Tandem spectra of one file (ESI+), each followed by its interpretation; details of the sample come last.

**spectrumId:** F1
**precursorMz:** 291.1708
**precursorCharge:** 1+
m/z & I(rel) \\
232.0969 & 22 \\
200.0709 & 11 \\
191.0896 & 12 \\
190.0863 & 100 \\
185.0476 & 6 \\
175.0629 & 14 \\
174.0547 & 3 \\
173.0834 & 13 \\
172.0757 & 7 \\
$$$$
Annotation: Ion C16H23N2O3+, likely [M]+ of C16H23N2O3; structure open. RT = 236 s.
Candidates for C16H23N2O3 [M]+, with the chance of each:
- COC(=O)C(Cc1c[nH]c2ccc(OC)cc12)[N+](C)(C)C (in silico), p=21%
- none of these, p=79%
Peaks:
- m/z 172.0757 C11H10NO+
- m/z 173.0834 C11H11NO+•
- m/z 175.0629 C10H9NO2+•
- m/z 190.0863 C11H12NO2+
- m/z 232.0969 C13H14NO3+ loss of C3H9N

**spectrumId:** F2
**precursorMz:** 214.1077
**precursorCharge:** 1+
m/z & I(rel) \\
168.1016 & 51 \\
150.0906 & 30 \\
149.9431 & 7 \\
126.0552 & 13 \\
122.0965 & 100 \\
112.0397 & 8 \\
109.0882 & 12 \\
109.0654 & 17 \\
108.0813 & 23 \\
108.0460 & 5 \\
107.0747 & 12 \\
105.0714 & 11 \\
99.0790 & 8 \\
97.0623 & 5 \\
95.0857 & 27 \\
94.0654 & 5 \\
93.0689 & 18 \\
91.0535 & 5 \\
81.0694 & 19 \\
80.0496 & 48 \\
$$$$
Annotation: kainic acid, C10H15NO4, [M+H]+, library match (level 2). SMILES C=C(C)C1CNC(C(=O)O)C1CC(=O)O. RT = 82 s.
Peaks:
- m/z 80.0496 C5H6N+
- m/z 81.0694 C6H9+
- m/z 95.0857 C7H11+
- m/z 108.0813 C7H10N+
- m/z 109.0654 C7H9O+
- m/z 112.0397 C5H6NO2+
- m/z 122.0965 C8H12N+ loss of C2H4O4
- m/z 126.0552 C6H8NO2+ loss of C4H8O2
- m/z 150.0906 C9H12NO+ loss of CH2O2 + H2O
- m/z 168.1016 C9H14NO2+ loss of CH2O2

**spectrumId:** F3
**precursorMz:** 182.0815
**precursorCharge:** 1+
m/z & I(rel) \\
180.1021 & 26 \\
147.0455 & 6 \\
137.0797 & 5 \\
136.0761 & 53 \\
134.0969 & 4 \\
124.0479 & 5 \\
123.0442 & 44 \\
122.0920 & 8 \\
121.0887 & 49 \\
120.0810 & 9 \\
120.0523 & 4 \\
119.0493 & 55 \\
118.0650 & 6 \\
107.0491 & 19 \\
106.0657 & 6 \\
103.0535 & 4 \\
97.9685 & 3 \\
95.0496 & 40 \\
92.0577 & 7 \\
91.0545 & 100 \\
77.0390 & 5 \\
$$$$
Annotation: Tentative: Tyrosine (C9H11NO3, [M+H]+), NC(Cc1ccc(O)cc1)C(=O)O, or a close isomer. RT = 48 s.
Peaks:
- m/z 77.0390 C6H5+
- m/z 91.0545 C7H7+ loss of C2H5NO3
- m/z 95.0496 C6H7O+ loss of C3H5NO2
- m/z 107.0491 C7H7O+ loss of C2H5NO2
- m/z 119.0493 C8H7O+ loss of CH5NO2
- m/z 123.0442 C7H7O2+ loss of C2H5NO
- m/z 136.0761 C8H10NO+ loss of CH2O2

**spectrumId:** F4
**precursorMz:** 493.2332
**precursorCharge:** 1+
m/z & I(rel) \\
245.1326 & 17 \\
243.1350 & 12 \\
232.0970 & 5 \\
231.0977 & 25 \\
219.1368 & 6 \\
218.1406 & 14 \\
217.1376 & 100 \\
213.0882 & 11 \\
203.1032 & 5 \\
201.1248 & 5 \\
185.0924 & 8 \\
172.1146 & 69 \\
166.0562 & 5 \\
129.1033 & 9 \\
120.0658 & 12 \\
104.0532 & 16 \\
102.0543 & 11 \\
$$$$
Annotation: Composition C20H37N4O8S+; not identified further. RT = 191 s.
Peaks:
- m/z 102.0543 C4H8NO2+
- m/z 104.0532 C4H10NS+
- m/z 120.0658 C4H10NO3+
- m/z 129.1033 C6H13N2O+
- m/z 185.0924 C8H13N2O3+
- m/z 203.1032 C8H15N2O4+
- m/z 213.0882 C9H13N2O4+
- m/z 217.1376 C10H21N2OS+
- m/z 231.0977 C9H15N2O5+
- m/z 232.0970 C13H14NO3+
- m/z 243.1350 C11H19N2O4+

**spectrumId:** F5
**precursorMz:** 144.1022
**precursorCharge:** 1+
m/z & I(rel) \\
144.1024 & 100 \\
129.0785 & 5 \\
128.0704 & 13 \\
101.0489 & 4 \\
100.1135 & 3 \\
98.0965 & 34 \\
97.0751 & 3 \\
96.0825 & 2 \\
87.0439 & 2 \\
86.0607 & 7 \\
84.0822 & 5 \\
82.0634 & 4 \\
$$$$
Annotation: Composition C7H14NO2+; not identified further. RT = 33 s.
Peaks:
- m/z 86.0607 C4H8NO+ loss of C3H6O
- m/z 87.0439 C4H7O2+ loss of C3H7N
- m/z 98.0965 C6H12N+ loss of CH2O2
- m/z 128.0704 C6H10NO2+ loss of CH4
- m/z 144.1024 precursor

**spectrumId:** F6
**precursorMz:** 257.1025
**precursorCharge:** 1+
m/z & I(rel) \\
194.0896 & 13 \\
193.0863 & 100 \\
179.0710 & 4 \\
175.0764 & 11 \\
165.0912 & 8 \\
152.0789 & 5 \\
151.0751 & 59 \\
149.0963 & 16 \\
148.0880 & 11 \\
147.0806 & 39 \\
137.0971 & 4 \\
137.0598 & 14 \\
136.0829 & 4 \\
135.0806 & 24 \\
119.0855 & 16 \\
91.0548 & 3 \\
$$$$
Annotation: Ion C12H17O6+, likely [M+H]+ of C12H16O6; structure open. RT = 207 s.
Candidates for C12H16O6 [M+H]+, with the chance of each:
- Paralactonic acid D, CC1C=C(CCC(=O)O)C(=O)OC1CCC(=O)O, p=7%
- CC1(C)CC(=O)C(C(CC(=O)O)C(=O)O)=C(O)C1, p=4%
- none of these, p=89%
Peaks:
- m/z 119.0855 C9H11+
- m/z 135.0806 C9H11O+
- m/z 137.0598 C8H9O2+
- m/z 137.0971 C9H13O+
- m/z 147.0806 C10H11O+
- m/z 148.0880 C10H12O+•
- m/z 149.0963 C10H13O+
- m/z 151.0751 C9H11O2+
- m/z 165.0912 C10H13O2+ loss of C2H4O4
- m/z 175.0764 C11H11O2+ loss of CH6O4
- m/z 193.0863 C11H13O3+ loss of CH2O2 + H2O

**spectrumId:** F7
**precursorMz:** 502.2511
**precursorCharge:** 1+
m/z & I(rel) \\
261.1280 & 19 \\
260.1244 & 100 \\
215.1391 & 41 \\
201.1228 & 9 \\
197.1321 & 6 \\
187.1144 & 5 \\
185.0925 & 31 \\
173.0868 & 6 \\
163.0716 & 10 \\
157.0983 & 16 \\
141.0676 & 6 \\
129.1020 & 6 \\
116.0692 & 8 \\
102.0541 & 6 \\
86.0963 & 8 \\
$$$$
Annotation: Composition C21H36N5O9+; not identified further. RT = 179 s.
Peaks:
- m/z 86.0963 C5H12N+
- m/z 129.1020 C6H13N2O+
- m/z 157.0983 C7H13N2O2+
- m/z 163.0716 C5H11N2O4+
- m/z 185.0925 C8H13N2O3+
- m/z 197.1321 C15H17+
- m/z 201.1228 C9H17N2O3+
- m/z 215.1391 C10H19N2O3+
- m/z 260.1244 C10H18N3O5+

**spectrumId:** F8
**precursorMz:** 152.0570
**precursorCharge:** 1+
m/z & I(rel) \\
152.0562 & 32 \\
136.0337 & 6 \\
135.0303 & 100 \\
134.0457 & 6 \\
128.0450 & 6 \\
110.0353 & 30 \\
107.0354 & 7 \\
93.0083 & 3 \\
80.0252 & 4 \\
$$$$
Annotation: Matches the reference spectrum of guanine. Formula C5H5N5O, ion [M+H]+, structure Nc1nc(=O)c2[nH]cnc2[nH]1. The isomer Isoguanine (Nc1nc(=O)[nH]c2nc[nH]c12) fits about as well. RT = 56 s.
Peaks:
- m/z 110.0353 C4H4N3O+ loss of CH2N2
- m/z 134.0457 C5H4N5+ loss of H2O
- m/z 135.0303 C5H3N4O+ loss of NH3
- m/z 152.0562 precursor

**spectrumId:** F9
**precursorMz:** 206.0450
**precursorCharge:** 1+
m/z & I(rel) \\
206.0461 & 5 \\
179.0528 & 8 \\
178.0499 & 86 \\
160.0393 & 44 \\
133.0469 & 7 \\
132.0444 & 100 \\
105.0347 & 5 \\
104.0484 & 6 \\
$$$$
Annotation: Level 2: xanthurenic acid | C10H7NO4 | [M+H]+ | O=C(O)c1cc(O)c2cccc(O)c2n1. RT = 182 s.
Peaks:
- m/z 132.0444 C8H6NO+ loss of C2H2O3
- m/z 160.0393 C9H6NO2+ loss of CH2O2
- m/z 178.0499 C9H8NO3+ loss of CO
- m/z 206.0461 precursor

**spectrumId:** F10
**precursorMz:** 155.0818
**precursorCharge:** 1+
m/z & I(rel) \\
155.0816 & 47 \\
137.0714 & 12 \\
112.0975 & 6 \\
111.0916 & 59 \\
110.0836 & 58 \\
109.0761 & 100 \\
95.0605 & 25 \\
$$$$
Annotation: Composition C7H11N2O2+; not identified further. RT = 33 s.
Candidates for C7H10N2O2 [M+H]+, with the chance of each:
- 2-(3,5-dimethylimidazol-4-yl)acetic acid, Cc1ncn(C)c1CC(=O)O, p=9%
- 2-(2,3-dimethylimidazol-4-yl)acetic acid, Cc1ncc(CC(=O)O)n1C, p=3%
- none of these, p=88%
Peaks:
- m/z 95.0605 C5H7N2+ loss of C2H4O2
- m/z 109.0761 C6H9N2+ loss of CH2O2
- m/z 111.0916 C6H11N2+ loss of CO2
- m/z 137.0714 C7H9N2O+ loss of H2O
- m/z 155.0816 precursor

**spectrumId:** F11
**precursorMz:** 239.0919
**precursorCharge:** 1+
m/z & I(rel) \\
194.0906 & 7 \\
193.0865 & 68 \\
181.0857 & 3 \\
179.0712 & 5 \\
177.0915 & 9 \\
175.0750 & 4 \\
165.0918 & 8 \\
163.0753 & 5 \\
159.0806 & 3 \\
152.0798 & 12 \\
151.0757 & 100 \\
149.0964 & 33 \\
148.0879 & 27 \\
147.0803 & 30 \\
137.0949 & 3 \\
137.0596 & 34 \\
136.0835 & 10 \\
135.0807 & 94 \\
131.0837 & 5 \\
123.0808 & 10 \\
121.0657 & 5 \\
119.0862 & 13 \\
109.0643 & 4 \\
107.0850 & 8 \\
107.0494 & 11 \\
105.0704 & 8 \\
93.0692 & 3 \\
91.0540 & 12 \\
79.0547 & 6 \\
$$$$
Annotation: Ion C12H15O5+, likely [M+H]+ of C12H14O5; structure open. RT = 207 s.
Peaks:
- m/z 79.0547 C6H7+
- m/z 91.0540 C7H7+
- m/z 105.0704 C8H9+
- m/z 107.0494 C7H7O+
- m/z 107.0850 C8H11+
- m/z 109.0643 C7H9O+
- m/z 119.0862 C9H11+
- m/z 121.0657 C8H9O+
- m/z 123.0808 C8H11O+
- m/z 135.0807 C9H11O+
- m/z 137.0596 C8H9O2+
- m/z 147.0803 C10H11O+ loss of C2H4O4
- m/z 148.0879 C10H12O+•
- m/z 149.0964 C10H13O+ loss of C2H2O4
- m/z 151.0757 C9H11O2+ loss of C3H4O3
- m/z 163.0753 C10H11O2+ loss of C2H4O3
- m/z 165.0918 C10H13O2+ loss of C2H2O3
- m/z 175.0750 C11H11O2+ loss of CH2O2 + H2O
- m/z 177.0915 C11H13O2+ loss of CH2O3
- m/z 179.0712 C10H11O3+ loss of C2H4O2
- m/z 193.0865 C11H13O3+ loss of CH2O2

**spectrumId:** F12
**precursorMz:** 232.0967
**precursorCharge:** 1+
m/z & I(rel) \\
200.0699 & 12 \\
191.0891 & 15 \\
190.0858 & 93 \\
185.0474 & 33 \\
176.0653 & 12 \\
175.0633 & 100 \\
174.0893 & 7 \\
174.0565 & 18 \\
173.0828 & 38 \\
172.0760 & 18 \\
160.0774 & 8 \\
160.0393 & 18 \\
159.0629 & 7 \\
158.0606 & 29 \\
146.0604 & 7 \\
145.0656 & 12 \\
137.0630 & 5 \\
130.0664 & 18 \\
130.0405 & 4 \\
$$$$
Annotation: Composition C13H14NO3+; not identified further. RT = 237 s.
Peaks:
- m/z 145.0656 C10H9O+ loss of C3H5NO2
- m/z 146.0604 C9H8NO+ loss of C4H6O2
- m/z 158.0606 C10H8NO+ loss of C3H6O2
- m/z 160.0393 C9H6NO2+ loss of C4H8O
- m/z 172.0760 C11H10NO+ loss of C2H4O2
- m/z 173.0828 C11H11NO+•
- m/z 175.0633 C10H9NO2+•
- m/z 185.0474 C11H7NO2+•
- m/z 190.0858 C11H12NO2+ loss of C2H2O
- m/z 200.0699 C12H10NO2+ loss of CH4O

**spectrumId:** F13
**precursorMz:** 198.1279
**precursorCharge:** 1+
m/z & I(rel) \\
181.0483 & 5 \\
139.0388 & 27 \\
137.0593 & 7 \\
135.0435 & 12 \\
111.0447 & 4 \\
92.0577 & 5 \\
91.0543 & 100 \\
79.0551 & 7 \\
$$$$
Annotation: Composition C14H16N+; not identified further. RT = 234 s.
Peaks:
- m/z 79.0551 C6H7+
- m/z 91.0543 C7H7+

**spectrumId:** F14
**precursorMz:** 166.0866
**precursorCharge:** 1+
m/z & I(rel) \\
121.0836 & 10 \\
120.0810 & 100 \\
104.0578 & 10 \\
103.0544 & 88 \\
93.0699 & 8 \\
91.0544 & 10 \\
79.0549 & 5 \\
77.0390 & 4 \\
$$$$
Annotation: Level 2: Phenylalanine | C9H11NO2 | [M+H]+ | c1cccc(CC(N)C(=O)O)c1. RT = 75 s.
Peaks:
- m/z 79.0549 C6H7+ from *c1ccccc1
- m/z 91.0544 C7H7+ benzyl/tropylium
- m/z 93.0699 C7H9+ from *Cc1ccccc1
- m/z 103.0544 C8H7+ loss of CH5NO2
- m/z 120.0810 C8H10N+ phenylalanine immonium

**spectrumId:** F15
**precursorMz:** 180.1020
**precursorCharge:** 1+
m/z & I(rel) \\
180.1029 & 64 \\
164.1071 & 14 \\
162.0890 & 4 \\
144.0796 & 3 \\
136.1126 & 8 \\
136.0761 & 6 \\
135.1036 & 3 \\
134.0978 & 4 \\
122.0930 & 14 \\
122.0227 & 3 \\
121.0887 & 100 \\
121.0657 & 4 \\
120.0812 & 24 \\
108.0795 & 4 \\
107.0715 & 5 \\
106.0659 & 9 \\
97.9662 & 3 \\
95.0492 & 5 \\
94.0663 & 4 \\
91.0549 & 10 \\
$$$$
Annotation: Ion C10H14NO2+, likely [M+H]+ of C10H13NO2; structure open. Class: Pyridines and derivatives. RT = 52 s.
Peaks:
- m/z 91.0549 C7H7+ loss of C3H7NO2
- m/z 95.0492 C6H7O+ loss of C4H7NO
- m/z 106.0659 C7H8N+ loss of C3H6O2
- m/z 120.0812 C8H10N+ loss of C2H4O2
- m/z 121.0657 C8H9O+ loss of C2H5NO
- m/z 121.0887 C8H11N+•
- m/z 136.0761 C8H10NO+ loss of C2H4O
- m/z 136.1126 C9H14N+ loss of CO2
- m/z 180.1029 precursor

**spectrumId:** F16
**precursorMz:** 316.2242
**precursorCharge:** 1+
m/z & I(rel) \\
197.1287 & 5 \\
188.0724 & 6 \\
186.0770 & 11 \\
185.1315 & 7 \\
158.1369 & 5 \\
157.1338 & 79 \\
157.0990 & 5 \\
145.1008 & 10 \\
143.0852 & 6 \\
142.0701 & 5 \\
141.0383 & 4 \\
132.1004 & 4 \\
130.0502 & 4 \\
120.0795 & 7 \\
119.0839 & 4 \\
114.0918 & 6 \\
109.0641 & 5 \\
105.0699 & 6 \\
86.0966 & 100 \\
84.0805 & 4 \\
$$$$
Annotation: Ion C15H30N3O4+, likely [M+H]+ of C15H29N3O4; structure open. RT = 222 s.
Candidates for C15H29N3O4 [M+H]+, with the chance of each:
- Ala-Ile-Ile, CCC(C)C(NC(=O)C(NC(=O)C(C)N)C(C)CC)C(=O)O, p=8%
- Ala-Ile-Leu, CCC(C)C(NC(=O)C(C)N)C(=O)NC(CC(C)C)C(=O)O, p=6%
- Ala-Leu-Ile, CCC(C)C(NC(=O)C(CC(C)C)NC(=O)C(C)N)C(=O)O, p=5%
- Ala-Leu-Leu, CC(C)CC(NC(=O)C(CC(C)C)NC(=O)C(C)N)C(=O)O, p=3%
- none of these, p=78%
Peaks:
- m/z 84.0805 C5H10N+
- m/z 86.0966 C5H12N+
- m/z 105.0699 C8H9+
- m/z 109.0641 C7H9O+
- m/z 114.0918 C6H12NO+
- m/z 130.0502 C5H8NO3+
- m/z 143.0852 C11H11+
- m/z 145.1008 C11H13+
- m/z 157.1338 C8H17N2O+
- m/z 186.0770 C8H12NO4+
- m/z 197.1287 C10H17N2O2+

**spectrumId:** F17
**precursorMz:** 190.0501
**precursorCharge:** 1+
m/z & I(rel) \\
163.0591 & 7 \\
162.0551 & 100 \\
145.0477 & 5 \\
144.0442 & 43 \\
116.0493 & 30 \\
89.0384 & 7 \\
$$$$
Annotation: C10H7NO3, seen as [M+H]+. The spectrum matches Kynurenic acid, c1(=O)cc(C(=O)O)[nH]c2ccccc12 (MSI level 2). The isomer 1-oxo-1,2-dihydroisoquinoline-3-carboxylic acid (O=C(O)c1cc2ccccc2c(=O)[nH]1) fits about as well. RT = 190 s.
Peaks:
- m/z 89.0384 C7H5+
- m/z 116.0493 C8H6N+ loss of C2H2O3
- m/z 144.0442 C9H6NO+ loss of CH2O2
- m/z 162.0551 C9H8NO2+ loss of CO

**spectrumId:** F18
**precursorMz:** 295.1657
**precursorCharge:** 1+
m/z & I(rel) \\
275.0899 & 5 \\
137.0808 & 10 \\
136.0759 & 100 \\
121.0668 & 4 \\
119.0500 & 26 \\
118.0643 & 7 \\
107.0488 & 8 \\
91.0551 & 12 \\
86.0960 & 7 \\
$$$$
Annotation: [M+H]+ of C15H22N2O4: H-Tyr-Leu-OH, CC(C)CC(NC(=O)C(N)Cc1ccc(O)cc1)C(=O)O, or an isomer much like it. Class: Carboxylic acids and derivatives. RT = 198 s.
Candidates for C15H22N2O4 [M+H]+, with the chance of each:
- H-Tyr-Leu-OH, CC(C)CC(NC(=O)C(N)Cc1ccc(O)cc1)C(=O)O, p=40%
- H-Tyr-Ile-OH, CCC(C)C(NC(=O)C(N)Cc1ccc(O)cc1)C(=O)O, p=9%
- none of these, p=51%
Peaks:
- m/z 86.0960 C5H12N+
- m/z 91.0551 C7H7+
- m/z 107.0488 C7H7O+
- m/z 119.0500 C8H7O+
- m/z 136.0759 C8H10NO+

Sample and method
Organism or sample type: Kyphosus
Acquired on: maXis
Preparation in this study: Digesta homogenized in 50% MeOH/H2O (1:20 w/v), extracted at 4 C, dried, reconstituted with sulfadimethoxine internal standard. Kinetex polar C18 column, water/acetonitrile with 0.1% formic acid, Bruker maXis HD qToF, ESI positive, DDA.
Material: gut digesta
Method: polar C18, ESI positive, DDA, maXis HD
Extract: 50% MeOH/H2O
Gut section: hindgut 3
Title: Fishgut Samples from Kona June 2019
Tags: fish, gut, GI tract, pyloric caecum, stomach
